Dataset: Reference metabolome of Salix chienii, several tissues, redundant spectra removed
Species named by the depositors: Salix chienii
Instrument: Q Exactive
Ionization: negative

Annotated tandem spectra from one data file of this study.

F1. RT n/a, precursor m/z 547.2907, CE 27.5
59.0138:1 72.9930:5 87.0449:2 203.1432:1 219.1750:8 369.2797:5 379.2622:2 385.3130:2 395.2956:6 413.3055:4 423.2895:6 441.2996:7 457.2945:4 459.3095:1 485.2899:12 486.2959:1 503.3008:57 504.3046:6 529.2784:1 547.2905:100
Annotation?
Likely formula C30H44O9 ([M-H]-, ion C30H43O9-). (p = 0.97).
Peak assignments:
- 72.9930 = C2HO3-
- 219.1750 = C15H23O-
- 369.2797 = C25H37O2- (loss of C5H6O7)
- 395.2956 = C27H39O2- (loss of C3H4O7)
- 413.3055 = C27H41O3- (loss of C3H2O6)
- 423.2895 = C28H39O3- (loss of C2H4O6)
- 485.2899 = C29H41O6- (loss of CH2O3)
- 503.3008 = C29H43O7- (loss of CO2)
- 547.2905 = C30H43O9- precursor

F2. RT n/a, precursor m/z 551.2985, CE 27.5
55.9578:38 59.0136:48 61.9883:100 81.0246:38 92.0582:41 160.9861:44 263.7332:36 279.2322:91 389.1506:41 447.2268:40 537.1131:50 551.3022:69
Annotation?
No annotation.

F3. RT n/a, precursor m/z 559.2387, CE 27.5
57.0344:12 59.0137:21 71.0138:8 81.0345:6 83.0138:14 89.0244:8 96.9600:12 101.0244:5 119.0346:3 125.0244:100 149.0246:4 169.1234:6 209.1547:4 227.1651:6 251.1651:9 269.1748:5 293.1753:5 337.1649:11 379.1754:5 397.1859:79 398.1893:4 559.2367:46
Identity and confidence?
Likely formula C26H40O13 ([M-H]-, ion C26H39O13-). (p = 0.99).
Peak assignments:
- 57.0344 = C3H5O-
- 59.0137 = C2H3O2-
- 71.0138 = C3H3O2-
- 81.0345 = C5H5O-
- 83.0138 = C4H3O2-
- 89.0244 = C3H5O3-
- 101.0244 = C4H5O3-
- 125.0244 = C6H5O3-
- 169.1234 = C10H17O2-
- 227.1651 = C13H23O3-
- 251.1651 = C15H23O3-
- 293.1753 = C17H25O4-
- 337.1649 = C18H25O6-
- 379.1754 = C20H27O7- (loss of C6H12O6)
- 397.1859 = C20H29O8- (loss of C6H10O5)
- 559.2367 = C26H39O13- precursor
